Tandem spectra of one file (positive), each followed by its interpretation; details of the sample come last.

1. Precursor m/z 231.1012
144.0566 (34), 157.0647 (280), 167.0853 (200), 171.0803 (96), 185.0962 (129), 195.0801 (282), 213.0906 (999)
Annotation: Ion C14H15O3+, likely [M+H]+ of C14H14O3; structure open. Estimated probability 0.90. RT = 223 s.
Ranked candidates for C14H14O3 [M+H]+: 4-(1-hydroxynaphthalen-2-yl)butanoic acid, O=C(O)CCCc1ccc2ccccc2c1O, p=11% | 4-naphthalen-1-yloxybutanoic acid, O=C(O)CCCOc1cccc2ccccc12, p=4% | 4-(4-hydroxynaphthalen-1-yl)butanoic acid, O=C(O)CCCc1ccc(O)c2ccccc12, p=3% | not listed, p=82%
Assigned peaks: 213.0906 C14H13O2+ (loss of H2O) | 195.0801 C14H11O+ (loss of 2 H2O) | 185.0962 C13H13O+ (loss of CH2O2) | 171.0803 C12H11O+ (loss of C2H4O2) | 167.0853 C13H11+ (loss of CH2O2 + H2O) | 157.0647 C11H9O+ (loss of C3H6O2)

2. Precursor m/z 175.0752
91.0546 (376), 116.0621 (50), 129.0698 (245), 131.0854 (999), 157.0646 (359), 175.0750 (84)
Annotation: The ion is C11H11O2+. Estimated probability 1.00. RT = 224 s.
Assigned peaks: 175.0750 C11H11O2+ (precursor) | 157.0646 C11H9O+ (loss of H2O) | 131.0854 C10H11+ (loss of CO2) | 129.0698 C10H9+ (loss of CH2O2) | 91.0546 C7H7+ (loss of C4H4O2)

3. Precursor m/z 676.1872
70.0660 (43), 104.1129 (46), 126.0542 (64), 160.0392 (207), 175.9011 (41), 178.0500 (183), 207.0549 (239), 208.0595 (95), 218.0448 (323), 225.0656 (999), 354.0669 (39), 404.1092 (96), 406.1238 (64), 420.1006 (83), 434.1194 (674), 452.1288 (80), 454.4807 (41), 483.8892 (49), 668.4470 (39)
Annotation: Unassigned. RT = 224 s

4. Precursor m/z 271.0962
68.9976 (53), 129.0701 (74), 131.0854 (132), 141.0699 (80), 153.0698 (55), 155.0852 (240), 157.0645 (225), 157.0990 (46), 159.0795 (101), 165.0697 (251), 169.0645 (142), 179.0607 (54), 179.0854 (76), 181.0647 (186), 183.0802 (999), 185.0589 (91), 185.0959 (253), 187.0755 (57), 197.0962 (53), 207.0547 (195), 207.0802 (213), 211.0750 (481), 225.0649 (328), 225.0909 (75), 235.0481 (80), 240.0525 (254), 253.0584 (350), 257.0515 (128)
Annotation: The ion is C16H15O4+. Estimated probability 0.99. RT = 225 s.
Assigned peaks: 225.0909 C15H13O2+ (loss of CH2O2) | 211.0750 C14H11O2+ (loss of C2H4O2) | 207.0802 C15H11O+ (loss of CH2O2 + H2O) | 197.0962 C14H13O+ (loss of C2H2O3) | 187.0755 C12H11O2+ (loss of C4H4O2) | 185.0959 C13H13O+ (loss of C3H2O3) | 183.0802 C13H11O+ (loss of C3H4O3) | 181.0647 C13H9O+ (loss of C3H6O3) | 179.0854 C14H11+ (loss of C2H4O4) | 169.0645 C12H9O+ (loss of C4H6O3) | 165.0697 C13H9+ (loss of C3H6O4) | 157.0645 C11H9O+ (loss of C5H6O3) | 155.0852 C12H11+ (loss of C4H4O4) | 153.0698 C12H9+ (loss of C4H6O4) | 141.0699 C11H9+ (loss of C5H6O4) | 131.0854 C10H11+ (loss of C6H4O4) | 129.0701 C10H9+ (loss of C6H6O4) | 68.9976 C3HO2+

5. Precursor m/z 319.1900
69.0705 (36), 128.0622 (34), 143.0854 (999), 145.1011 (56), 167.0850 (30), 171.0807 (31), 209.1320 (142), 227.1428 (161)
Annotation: The ion is C19H27O4+. Estimated probability 0.99. RT = 225 s.
Assigned peaks: 227.1428 C16H19O+ (loss of C3H8O3) | 209.1320 C16H17+ (loss of C3H10O4) | 145.1011 C11H13+ (loss of C8H14O4) | 143.0854 C11H11+ (loss of C8H16O4)

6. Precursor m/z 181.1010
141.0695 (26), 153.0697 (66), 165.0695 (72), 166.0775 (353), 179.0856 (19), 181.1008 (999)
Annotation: The ion is C14H13+. Estimated probability 1.00. RT = 225 s.
Assigned peaks: 181.1008 C14H13+ (precursor) | 166.0775 C13H10+• | 165.0695 C13H9+ (loss of CH4) | 153.0697 C12H9+ (loss of C2H4) | 141.0695 C11H9+ (loss of C3H4)

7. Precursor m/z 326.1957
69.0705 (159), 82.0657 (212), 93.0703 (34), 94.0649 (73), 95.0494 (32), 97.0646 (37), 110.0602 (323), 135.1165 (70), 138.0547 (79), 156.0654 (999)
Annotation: The ion is C17H28NO5+. Estimated probability 0.98. RT = 226 s.
Assigned peaks: 156.0654 C7H10NO3+ (loss of C10H18O2) | 138.0547 C7H8NO2+ (loss of C10H20O3) | 135.1165 C10H15+ (loss of C7H13NO5) | 110.0602 C6H8NO+ | 94.0649 C6H8N+ | 82.0657 C5H8N+ | 69.0705 C5H9+

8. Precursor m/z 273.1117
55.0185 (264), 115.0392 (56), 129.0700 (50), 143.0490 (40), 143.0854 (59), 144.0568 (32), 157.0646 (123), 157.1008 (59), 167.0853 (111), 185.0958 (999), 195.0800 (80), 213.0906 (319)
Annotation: The ion is C16H17O4+. Estimated probability 1.00. RT = 230 s.
Assigned peaks: 213.0906 C14H13O2+ (loss of C2H4O2) | 195.0800 C14H11O+ (loss of C2H6O3) | 185.0958 C13H13O+ (loss of C3H4O3) | 167.0853 C13H11+ (loss of C3H6O4) | 157.1008 C12H13+ (loss of C4H4O4) | 157.0646 C11H9O+ (loss of C5H8O3) | 143.0854 C11H11+ (loss of C5H6O4) | 143.0490 C10H7O+ (loss of C6H10O3) | 129.0700 C10H9+ (loss of C6H8O4) | 115.0392 C5H7O3+ (loss of C11H10O) | 55.0185 C3H3O+

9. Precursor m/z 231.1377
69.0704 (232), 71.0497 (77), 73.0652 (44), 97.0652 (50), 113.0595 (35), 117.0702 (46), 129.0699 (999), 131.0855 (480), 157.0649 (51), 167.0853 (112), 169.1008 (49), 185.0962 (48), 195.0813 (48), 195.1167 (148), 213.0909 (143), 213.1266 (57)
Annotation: The ion is C15H19O2+. Estimated probability 0.99. RT = 230 s.
Assigned peaks: 195.1167 C15H15+ (loss of 2 H2O) | 185.0962 C13H13O+ (loss of C2H6O) | 169.1008 C13H13+ (loss of C2H6O2) | 167.0853 C13H11+ (loss of C2H8O2) | 157.0649 C11H9O+ (loss of C4H10O) | 131.0855 C10H11+ (loss of C5H8O2) | 129.0699 C10H9+ (loss of C5H10O2) | 117.0702 C9H9+ (loss of C6H10O2) | 97.0652 C6H9O+ (loss of C9H10O) | 73.0652 C4H9O+ (loss of C11H10O) | 71.0497 C4H7O+ (loss of C11H12O) | 69.0704 C5H9+ (loss of C10H10O2)

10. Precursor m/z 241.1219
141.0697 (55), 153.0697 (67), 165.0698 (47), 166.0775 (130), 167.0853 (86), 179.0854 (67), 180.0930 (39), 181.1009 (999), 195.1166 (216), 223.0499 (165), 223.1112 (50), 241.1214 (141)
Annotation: The ion is C16H17O2+. Estimated probability 1.00. RT = 231 s.
Assigned peaks: 241.1214 C16H17O2+ (precursor) | 223.1112 C16H15O+ (loss of H2O) | 195.1166 C15H15+ (loss of CH2O2) | 181.1009 C14H13+ (loss of C2H4O2) | 179.0854 C14H11+ (loss of C2H6O2) | 167.0853 C13H11+ (loss of C3H6O2) | 166.0775 C13H10+• | 165.0698 C13H9+ (loss of C3H8O2) | 153.0697 C12H9+ (loss of C4H8O2) | 141.0697 C11H9+ (loss of C5H8O2)

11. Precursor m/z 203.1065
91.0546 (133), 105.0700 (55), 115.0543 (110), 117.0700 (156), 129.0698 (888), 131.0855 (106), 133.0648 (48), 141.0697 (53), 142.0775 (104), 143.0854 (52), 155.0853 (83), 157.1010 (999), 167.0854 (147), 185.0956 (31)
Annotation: The ion is C13H15O2+. Estimated probability 1.00. RT = 231 s.
Assigned peaks: 167.0854 C13H11+ (loss of 2 H2O) | 157.1010 C12H13+ (loss of CH2O2) | 155.0853 C12H11+ (loss of CH4O2) | 143.0854 C11H11+ (loss of C2H4O2) | 142.0775 C11H10+• | 141.0697 C11H9+ (loss of C2H6O2) | 133.0648 C9H9O+ (loss of C4H6O) | 131.0855 C10H11+ (loss of C3H4O2) | 129.0698 C10H9+ (loss of C3H6O2) | 117.0700 C9H9+ (loss of C4H6O2) | 115.0543 C9H7+ (loss of C4H8O2) | 105.0700 C8H9+ (loss of C5H6O2) | 91.0546 C7H7+ (loss of C6H8O2)

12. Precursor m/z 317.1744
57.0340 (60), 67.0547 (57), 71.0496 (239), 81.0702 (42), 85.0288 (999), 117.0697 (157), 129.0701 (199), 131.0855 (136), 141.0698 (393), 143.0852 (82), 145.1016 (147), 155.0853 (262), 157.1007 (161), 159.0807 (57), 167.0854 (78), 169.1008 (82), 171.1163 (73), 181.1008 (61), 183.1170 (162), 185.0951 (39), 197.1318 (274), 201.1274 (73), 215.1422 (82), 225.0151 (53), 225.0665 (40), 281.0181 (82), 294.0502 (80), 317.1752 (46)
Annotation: The ion is C19H25O4+. Estimated probability 0.98. RT = 231 s.
Assigned peaks: 317.1752 C19H25O4+ (precursor) | 201.1274 C14H17O+ (loss of C5H8O3) | 197.1318 C15H17+ (loss of C4H8O4) | 183.1170 C14H15+ (loss of C5H10O4) | 181.1008 C14H13+ (loss of C5H12O4) | 171.1163 C13H15+ (loss of C6H10O4) | 169.1008 C13H13+ (loss of C6H12O4) | 167.0854 C13H11+ (loss of C6H14O4) | 159.0807 C11H11O+ (loss of C8H14O3) | 157.1007 C12H13+ (loss of C7H12O4) | 155.0853 C12H11+ (loss of C7H14O4) | 145.1016 C11H13+ (loss of C8H12O4) | 143.0852 C11H11+ (loss of C8H14O4) | 141.0698 C11H9+ (loss of C8H16O4) | 131.0855 C10H11+ (loss of C9H14O4) | 129.0701 C10H9+ (loss of C9H16O4) | 117.0697 C9H9+ | 85.0288 C4H5O2+ | 81.0702 C6H9+ | 71.0496 C4H7O+ | 67.0547 C5H7+ | 57.0340 C3H5O+

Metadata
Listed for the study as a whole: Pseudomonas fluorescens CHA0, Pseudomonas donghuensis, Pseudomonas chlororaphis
Acquired on: Q Exactive HF
Preparation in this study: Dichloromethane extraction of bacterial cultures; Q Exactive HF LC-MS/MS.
Extract: dichloromethane
Project: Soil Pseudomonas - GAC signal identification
